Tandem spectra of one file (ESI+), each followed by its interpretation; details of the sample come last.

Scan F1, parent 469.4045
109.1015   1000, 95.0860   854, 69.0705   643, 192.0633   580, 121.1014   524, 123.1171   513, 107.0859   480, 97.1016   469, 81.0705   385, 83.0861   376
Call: Not annotated. Retention time: 8.6 min.

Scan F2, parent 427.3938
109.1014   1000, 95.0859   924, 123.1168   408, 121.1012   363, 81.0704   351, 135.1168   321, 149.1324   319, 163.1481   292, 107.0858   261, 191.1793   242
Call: [M+H]+ of C30H50O. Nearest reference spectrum lanosterol, CC(C)=CCCC(C)C1CCC2(C)C3=C(CCC12C)C1(C)CCC(O)C(C)(C)C1CC3; the fit is partial, so an isomer is as likely. Retention time: 10.3 min.
Annotated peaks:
  191.1793 C14H23+
  149.1324 C11H17+
  109.1014 C8H13+
  107.0858 C8H11+
  95.0859 C7H11+
  81.0704 C6H9+

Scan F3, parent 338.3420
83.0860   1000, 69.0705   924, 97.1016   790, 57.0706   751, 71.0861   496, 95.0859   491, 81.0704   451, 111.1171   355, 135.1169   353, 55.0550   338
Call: Lipid FA 22:1 amide (C22H43NO, [M+H]+), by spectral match. Retention time: 8.4 min.
Annotated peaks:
  111.1171 C8H15+
  97.1016 C7H13+
  95.0859 C7H11+
  83.0860 C6H11+
  81.0704 C6H9+
  71.0861 C5H11+
  69.0705 C5H9+
  57.0706 C4H9+
  55.0550 C4H7+

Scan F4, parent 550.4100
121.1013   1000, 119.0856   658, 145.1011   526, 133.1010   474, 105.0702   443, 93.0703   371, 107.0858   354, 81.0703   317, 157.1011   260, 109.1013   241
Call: Level 3: C32H52O6 | [M+NH4]+ | alisol A 24-acetate or isomer | CC(=O)OC(C(O)CC(C)C1=C2CC(O)C3C4(C)CCC(=O)C(C)(C)C4CCC3(C)C2(C)CC1)C(C)(C)O. Retention time: 9.2 min.
Annotated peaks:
  157.1011 C12H13+
  145.1011 C11H13+
  119.0856 C9H11+
  109.1013 C8H13+
  107.0858 C8H11+
  105.0702 C8H9+
  93.0703 C7H9+
  81.0703 C6H9+

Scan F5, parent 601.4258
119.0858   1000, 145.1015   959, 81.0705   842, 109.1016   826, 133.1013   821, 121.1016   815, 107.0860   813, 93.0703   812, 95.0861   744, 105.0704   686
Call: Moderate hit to Nostoxanthin, CC(C=CC=C(C)C=CC1=C(C)CC(O)C(O)C1(C)C)=CC=CC=C(C)C=CC=C(C)C=CC1=C(C)CC(O)C(O)C1(C)C; C40H56O4 as [M+H]+. The formula is firmer than the structure. Retention time: 8.4 min.
Annotated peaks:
  145.1015 C11H13+
  119.0858 C9H11+
  109.1016 C8H13+
  107.0860 C8H11+
  105.0704 C8H9+
  95.0861 C7H11+
  93.0703 C7H9+

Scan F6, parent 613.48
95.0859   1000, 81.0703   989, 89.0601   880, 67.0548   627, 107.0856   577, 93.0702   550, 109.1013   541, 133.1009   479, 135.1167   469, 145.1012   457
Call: C39H64O5, seen as [M+H]+: DG 36:6. Retention time: 8.8 min.
Annotated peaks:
  145.1012 C11H13+
  109.1013 C8H13+
  107.0856 C8H11+
  95.0859 C7H11+
  93.0702 C7H9+
  81.0703 C6H9+
  67.0548 C5H7+

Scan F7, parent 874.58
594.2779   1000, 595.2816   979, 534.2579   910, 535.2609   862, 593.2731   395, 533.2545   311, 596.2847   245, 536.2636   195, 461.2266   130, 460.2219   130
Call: No confident match or formula. Retention time: 10.0 min.

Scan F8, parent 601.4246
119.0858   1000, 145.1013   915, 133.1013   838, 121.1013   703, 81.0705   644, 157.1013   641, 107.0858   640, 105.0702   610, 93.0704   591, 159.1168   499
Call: Formula C40H56O4, ion [M+H]+. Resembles Nostoxanthin (C(C)(C=CC=C(C)C=CC1=C(C)CC(O)C(O)C1(C)C)=CC=CC=C(C)C=CC=C(C)C=CC1=C(C)CC(O)C(O)C1(C)C) but not peak for peak; possibly an isomer. Retention time: 8.1 min.
Annotated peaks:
  159.1168 C12H15+
  157.1013 C12H13+
  145.1013 C11H13+
  119.0858 C9H11+
  107.0858 C8H11+
  105.0702 C8H9+
  93.0704 C7H9+

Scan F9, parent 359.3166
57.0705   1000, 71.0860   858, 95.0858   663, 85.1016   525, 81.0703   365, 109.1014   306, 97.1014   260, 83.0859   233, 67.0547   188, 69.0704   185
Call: MG 18:0, C21H42O4, [M+H]+ (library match). Retention time: 8.1 min.
Annotated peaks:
  109.1014 C8H13+
  97.1014 C7H13+
  95.0858 C7H11+
  85.1016 C6H13+
  83.0859 C6H11+
  81.0703 C6H9+
  71.0860 C5H11+
  69.0704 C5H9+
  67.0547 C5H7+
  57.0705 C4H9+

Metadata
Organism or sample type: Euphorbiaceae
Instrument: Q-Exactive Plus
Preparation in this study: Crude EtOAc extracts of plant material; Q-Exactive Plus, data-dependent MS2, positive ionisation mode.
Extract: ethyl acetate
Setting: New Caledonia
Method: Q-Exactive Plus, ddMS2, positive mode
Material: plant crude extract
Study: New Caledonian Euphorbiaceae part1
Keywords: euphorbiaceae, new-caledonia
